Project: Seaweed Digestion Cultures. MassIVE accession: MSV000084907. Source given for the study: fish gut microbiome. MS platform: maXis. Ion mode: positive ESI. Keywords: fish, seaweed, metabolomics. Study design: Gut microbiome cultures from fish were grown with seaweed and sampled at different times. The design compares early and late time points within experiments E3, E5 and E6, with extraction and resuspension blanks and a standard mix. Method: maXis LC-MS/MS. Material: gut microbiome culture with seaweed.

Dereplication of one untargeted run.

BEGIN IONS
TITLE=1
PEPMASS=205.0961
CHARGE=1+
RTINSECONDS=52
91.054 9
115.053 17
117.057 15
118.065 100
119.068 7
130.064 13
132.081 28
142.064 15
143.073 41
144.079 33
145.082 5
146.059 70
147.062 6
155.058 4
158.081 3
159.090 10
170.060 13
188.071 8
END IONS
Putatively Tryptophan (C11H12N2O2, [M+H]+): NC(Cc1c[nH]c2ccccc12)C(=O)O. Class: Organoheterocyclic compounds > Indoles and derivatives.
Assigned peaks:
- 91.054 C7H7+
- 115.053 C9H7+ loss of C2H6N2O2
- 118.065 C8H8N+ loss of C3H5NO2
- 132.081 C9H10N+ loss of C2H3NO2
- 142.064 C10H8N+ loss of CH5NO2
- 146.059 C9H8NO+ loss of C2H5NO
- 170.060 C11H8NO+ loss of H2O + NH3
- 188.071 C11H10NO2+ loss of NH3

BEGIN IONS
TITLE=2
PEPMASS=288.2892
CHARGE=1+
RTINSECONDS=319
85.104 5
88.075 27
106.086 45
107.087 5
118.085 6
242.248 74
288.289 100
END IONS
Ion formula C17H38NO2+; adduct and structure open. Class: Fatty Acyls. (p = 0.98).
Assigned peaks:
- 242.248 C15H32NO+ loss of C2H6O
- 288.289 C17H38NO2+ (precursor)

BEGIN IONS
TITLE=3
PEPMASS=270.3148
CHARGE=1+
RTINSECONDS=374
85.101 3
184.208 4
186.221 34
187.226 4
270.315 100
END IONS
Ion formula C18H40N+; adduct and structure open. Class: Organonitrogen compounds. (p = 1.00).
Assigned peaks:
- 85.101 C6H13+
- 184.208 C12H26N+ loss of C6H14
- 186.221 C12H28N+ loss of C6H12
- 270.315 C18H40N+ (precursor)

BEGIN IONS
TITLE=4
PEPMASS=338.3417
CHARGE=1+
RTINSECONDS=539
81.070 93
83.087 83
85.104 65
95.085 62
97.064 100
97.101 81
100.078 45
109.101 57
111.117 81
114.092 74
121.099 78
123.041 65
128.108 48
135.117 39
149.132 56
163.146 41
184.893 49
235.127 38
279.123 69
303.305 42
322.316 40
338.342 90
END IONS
Ion formula C22H44NO+; adduct and structure open. (p = 0.97).
Assigned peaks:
- 81.070 C6H9+
- 83.087 C6H11+
- 95.085 C7H11+
- 97.064 C6H9O+
- 97.101 C7H13+
- 109.101 C8H13+
- 111.117 C8H15+
- 114.092 C6H12NO+
- 128.108 C7H14NO+
- 135.117 C10H15+
- 149.132 C11H17+
- 303.305 C22H39+ loss of H2O + NH3
- 338.342 C22H44NO+ (precursor)

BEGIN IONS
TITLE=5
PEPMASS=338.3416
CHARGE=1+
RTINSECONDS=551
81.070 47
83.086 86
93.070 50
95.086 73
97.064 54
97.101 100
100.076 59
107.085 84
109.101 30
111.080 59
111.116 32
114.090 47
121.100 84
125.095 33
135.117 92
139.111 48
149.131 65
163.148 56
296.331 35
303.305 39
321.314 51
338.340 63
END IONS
Ion formula C22H44NO+; adduct and structure open. Class: Fatty Acyls. (p = 1.00).
Assigned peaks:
- 81.070 C6H9+
- 83.086 C6H11+
- 93.070 C7H9+
- 95.086 C7H11+
- 97.064 C6H9O+
- 97.101 C7H13+
- 100.076 C5H10NO+
- 107.085 C8H11+
- 109.101 C8H13+
- 111.080 C7H11O+
- 111.116 C8H15+
- 114.090 C6H12NO+
- 121.100 C9H13+
- 125.095 C8H13O+
- 135.117 C10H15+
- 139.111 C9H15O+
- 163.148 C12H19+
- 296.331 C20H42N+ loss of C2H2O
- 303.305 C22H39+ loss of H2O + NH3
- 321.314 C22H41O+ loss of NH3
- 338.340 C22H44NO+ (precursor)

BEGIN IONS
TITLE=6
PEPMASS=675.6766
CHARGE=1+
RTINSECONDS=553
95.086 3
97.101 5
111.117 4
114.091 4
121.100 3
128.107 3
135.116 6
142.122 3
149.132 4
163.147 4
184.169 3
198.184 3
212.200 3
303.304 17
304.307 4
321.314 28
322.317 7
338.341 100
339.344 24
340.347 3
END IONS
Ion formula C44H87N2O2+; adduct and structure open. Class: Fatty Acyls. (p = 0.99).
Assigned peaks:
- 97.101 C7H13+
- 111.117 C8H15+
- 114.091 C6H12NO+
- 135.116 C10H15+
- 149.132 C11H17+
- 163.147 C12H19+
- 303.304 C22H39+
- 321.314 C22H41O+
- 338.341 C22H44NO+
